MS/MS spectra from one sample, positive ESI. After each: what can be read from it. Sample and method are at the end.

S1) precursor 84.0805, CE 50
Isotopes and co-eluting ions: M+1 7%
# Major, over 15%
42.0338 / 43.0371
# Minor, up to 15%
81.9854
Ion formula C5H10N+; adduct and structure open. May be an in-source fragment. Estimated probability 1.00. RT = 1.7 min.
Assigned peaks: 42.0338 C2H4N+

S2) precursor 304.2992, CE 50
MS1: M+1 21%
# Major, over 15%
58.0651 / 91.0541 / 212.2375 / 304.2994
Ion formula C21H38N+; adduct and structure open. Class: Benzene and substituted derivatives. Estimated probability 1.00. RT = 1.6 min.
Assigned peaks: 58.0651 C3H8N+ | 91.0541 C7H7+ | 212.2375 C14H30N+ | 304.2994 C21H38N+ (precursor)

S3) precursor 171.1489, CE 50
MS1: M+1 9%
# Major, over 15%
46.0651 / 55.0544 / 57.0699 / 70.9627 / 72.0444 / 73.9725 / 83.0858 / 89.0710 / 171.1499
Best structure, with high confidence: 3-Cyclohexyl-1,1-dimethylurea, CN(C)C(=O)NC1CCCCC1 (C9H18N2O, [M+H]+). Class: Organic carbonic acids and derivatives. Estimated probability 0.91. RT = 1.6 min.
Chance of each structure for C9H18N2O [M+H]+: 3-Cyclohexyl-1,1-dimethylurea, CN(C)C(=O)NC1CCCCC1, p=0.91 | something else, p=0.09
Assigned peaks: 46.0651 C2H8N+ | 55.0544 C4H7+ | 57.0699 C4H9+ | 72.0444 C3H6NO+ | 83.0858 C6H11+ (piece *C1CCCCC1) | 89.0710 C3H9N2O+ | 171.1499 C9H19N2O+ (precursor)

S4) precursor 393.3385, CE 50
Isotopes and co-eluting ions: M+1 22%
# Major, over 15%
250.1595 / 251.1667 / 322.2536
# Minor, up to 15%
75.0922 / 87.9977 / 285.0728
Unassigned. RT = 1.6 min

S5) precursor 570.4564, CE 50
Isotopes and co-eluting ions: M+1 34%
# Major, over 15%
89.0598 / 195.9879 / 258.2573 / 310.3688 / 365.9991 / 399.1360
Unknown. RT = 1.5 min

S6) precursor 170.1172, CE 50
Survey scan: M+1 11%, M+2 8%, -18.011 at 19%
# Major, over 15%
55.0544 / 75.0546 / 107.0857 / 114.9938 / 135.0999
Ion formula C9H16NO2+; adduct and structure open. Estimated probability 0.98. RT = 1.7 min.
Assigned peaks: 55.0544 C4H7+ | 107.0857 C8H11+

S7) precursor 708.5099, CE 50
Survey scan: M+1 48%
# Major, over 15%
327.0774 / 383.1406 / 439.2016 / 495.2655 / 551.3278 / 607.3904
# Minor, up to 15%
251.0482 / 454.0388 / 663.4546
No annotation. RT = 1.5 min

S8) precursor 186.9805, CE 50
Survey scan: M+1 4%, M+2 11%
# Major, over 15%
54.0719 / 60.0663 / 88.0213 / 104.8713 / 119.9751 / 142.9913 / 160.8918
Unknown. RT = 1.5 min

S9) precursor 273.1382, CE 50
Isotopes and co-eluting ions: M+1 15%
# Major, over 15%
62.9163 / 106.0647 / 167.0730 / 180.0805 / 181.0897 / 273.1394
C19H17N2+; most likely C19H16N2 as [M+H]+. No structure assigned. Estimated probability 0.86. RT = 1.7 min.
Chance of each structure for C19H16N2 [M+H]+: 9-(2-pyridin-2-ylethyl)carbazole, c1ccc(CCn2c3ccccc3c3ccccc32)nc1, p=0.30 | 9-(2-pyridin-4-ylethyl)carbazole, c1ccc2c(c1)c1ccccc1n2CCc1ccncc1, p=0.18 | 3-(carbazol-9-ylmethyl)aniline, Nc1cccc(Cn2c3ccccc3c3ccccc32)c1, p=0.05 | something else, p=0.47
Assigned peaks: 106.0647 C7H8N+ | 167.0730 C12H9N+• | 180.0805 C13H10N+ | 273.1394 C19H17N2+ (precursor)

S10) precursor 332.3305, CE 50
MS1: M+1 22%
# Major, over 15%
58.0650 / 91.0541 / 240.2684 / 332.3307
Benzyl-dimethyl-tetradecylammonium, CCCCCCCCCCCCCC[N+](C)(C)Cc1ccccc1 or a close isomer (C23H42N, [M]+). Class: Benzene and substituted derivatives. Estimated probability 0.97. RT = 1.6 min.
Chance of each structure for C23H42N [M]+: Benzyl-dimethyl-tetradecylammonium, CCCCCCCCCCCCCC[N+](C)(C)Cc1ccccc1, p=0.97 | something else, p=0.03
Assigned peaks: 58.0650 C3H8N+ | 91.0541 C7H7+ | 240.2684 C16H34N+ | 332.3307 C23H42N+ (precursor)

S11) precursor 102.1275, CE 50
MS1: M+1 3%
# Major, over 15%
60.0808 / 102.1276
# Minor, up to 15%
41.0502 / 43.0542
Ion formula C6H16N+; adduct and structure open. Class: Organonitrogen compounds. Estimated probability 1.00. RT = 1.6 min.
Assigned peaks: 43.0542 C3H7+ | 60.0808 C3H10N+ | 102.1276 C6H16N+ (precursor)

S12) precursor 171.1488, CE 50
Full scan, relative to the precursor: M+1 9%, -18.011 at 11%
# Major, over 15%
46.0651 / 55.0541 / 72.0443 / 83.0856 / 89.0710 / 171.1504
Ion formula C9H19N2O+; adduct and structure open. Class: Organic carbonic acids and derivatives. Estimated probability 1.00. RT = 1.5 min.
Assigned peaks: 46.0651 C2H8N+ | 55.0541 C4H7+ | 72.0443 C3H6NO+ | 83.0856 C6H11+ | 89.0710 C3H9N2O+ | 171.1504 C9H19N2O+ (precursor)

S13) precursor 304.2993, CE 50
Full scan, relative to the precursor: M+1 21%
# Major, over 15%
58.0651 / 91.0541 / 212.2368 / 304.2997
Ion formula C21H38N+; adduct and structure open. Class: Benzene and substituted derivatives. Estimated probability 1.00. RT = 1.7 min.
Assigned peaks: 58.0651 C3H8N+ | 91.0541 C7H7+ | 212.2368 C14H30N+ | 304.2997 C21H38N+ (precursor)

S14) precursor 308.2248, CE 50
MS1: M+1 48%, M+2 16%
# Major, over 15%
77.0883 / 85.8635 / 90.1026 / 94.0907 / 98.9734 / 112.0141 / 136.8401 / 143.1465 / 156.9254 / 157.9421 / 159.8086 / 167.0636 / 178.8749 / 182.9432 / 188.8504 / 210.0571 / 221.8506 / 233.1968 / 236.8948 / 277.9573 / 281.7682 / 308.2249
Unassigned. RT = 1.6 min

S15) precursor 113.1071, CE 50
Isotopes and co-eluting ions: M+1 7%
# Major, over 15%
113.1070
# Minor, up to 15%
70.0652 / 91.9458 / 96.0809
Ion formula C6H13N2+; adduct and structure open. Estimated probability 0.99. RT = 1.6 min.
Assigned peaks: 70.0652 C4H8N+ | 96.0809 C6H10N+ | 113.1070 C6H13N2+ (precursor)

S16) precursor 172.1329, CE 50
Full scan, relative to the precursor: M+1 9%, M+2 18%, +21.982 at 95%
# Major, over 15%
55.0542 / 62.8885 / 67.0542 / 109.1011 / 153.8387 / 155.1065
Ion formula C9H18NO2+; adduct and structure open. Estimated probability 1.00. RT = 1.6 min.
Assigned peaks: 55.0542 C4H7+ | 67.0542 C5H7+ | 109.1011 C8H13+ | 155.1065 C9H15O2+

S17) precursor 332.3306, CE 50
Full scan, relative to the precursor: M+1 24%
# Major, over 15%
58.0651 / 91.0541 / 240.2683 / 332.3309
Ion formula C23H42N+; adduct and structure open. Class: Benzene and substituted derivatives. Estimated probability 1.00. RT = 1.6 min.
Assigned peaks: 58.0651 C3H8N+ | 91.0541 C7H7+ | 240.2683 C16H34N+ | 332.3309 C23H42N+ (precursor)

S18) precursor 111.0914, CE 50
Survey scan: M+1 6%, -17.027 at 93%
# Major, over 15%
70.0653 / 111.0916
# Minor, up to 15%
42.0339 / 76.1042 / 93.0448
Ion formula C6H11N2+; adduct and structure open. Estimated probability 0.98. RT = 1.6 min.
Assigned peaks: 42.0339 C2H4N+ | 70.0653 C4H8N+ | 111.0916 C6H11N2+ (precursor)

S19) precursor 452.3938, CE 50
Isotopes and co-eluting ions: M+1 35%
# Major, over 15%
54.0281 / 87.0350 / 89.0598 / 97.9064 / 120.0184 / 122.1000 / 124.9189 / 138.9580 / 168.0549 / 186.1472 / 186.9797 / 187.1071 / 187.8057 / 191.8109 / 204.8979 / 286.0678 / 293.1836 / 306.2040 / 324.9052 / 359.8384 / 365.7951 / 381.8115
Unassigned. RT = 1.7 min

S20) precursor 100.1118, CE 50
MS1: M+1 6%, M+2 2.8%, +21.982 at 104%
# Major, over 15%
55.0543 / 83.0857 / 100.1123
Ion formula C6H14N+; adduct and structure open. Estimated probability 1.00. RT = 1.7 min.
Assigned peaks: 55.0543 C4H7+ | 83.0857 C6H11+ | 100.1123 C6H14N+ (precursor)

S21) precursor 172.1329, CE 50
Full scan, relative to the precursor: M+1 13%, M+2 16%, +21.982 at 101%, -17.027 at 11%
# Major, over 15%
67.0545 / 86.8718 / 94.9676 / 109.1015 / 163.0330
Ion formula C9H18NO2+; adduct and structure open. Estimated probability 0.99. RT = 1.7 min.
Assigned peaks: 67.0545 C5H7+ | 109.1015 C8H13+

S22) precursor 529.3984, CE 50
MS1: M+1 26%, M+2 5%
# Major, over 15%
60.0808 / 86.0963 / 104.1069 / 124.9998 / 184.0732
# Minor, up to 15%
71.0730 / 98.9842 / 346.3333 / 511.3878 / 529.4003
No confident match or formula. RT = 1.6 min

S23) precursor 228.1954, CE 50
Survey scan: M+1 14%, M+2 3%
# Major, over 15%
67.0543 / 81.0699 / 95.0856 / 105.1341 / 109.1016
Ion formula C13H26NO2+; adduct and structure open. Estimated probability 0.99. RT = 1.6 min.
Assigned peaks: 67.0543 C5H7+ | 81.0699 C6H9+ | 95.0856 C7H11+ | 109.1016 C8H13+

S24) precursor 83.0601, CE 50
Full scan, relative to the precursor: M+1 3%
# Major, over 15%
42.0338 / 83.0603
Ion formula C4H7N2+; adduct and structure open. Estimated probability 0.97. RT = 1.7 min.
Assigned peaks: 42.0338 C2H4N+ | 83.0603 C4H7N2+ (precursor)

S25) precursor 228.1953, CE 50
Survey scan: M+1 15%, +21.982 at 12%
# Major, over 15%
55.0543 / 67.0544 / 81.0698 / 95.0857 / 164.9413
Ion formula C13H26NO2+; adduct and structure open. Estimated probability 1.00. RT = 1.6 min.
Assigned peaks: 55.0543 C4H7+ | 67.0544 C5H7+ | 81.0698 C6H9+ | 95.0857 C7H11+

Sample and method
MS platform: Thermo Orbitrap Exploris 240
Sample: run type: blank
Study: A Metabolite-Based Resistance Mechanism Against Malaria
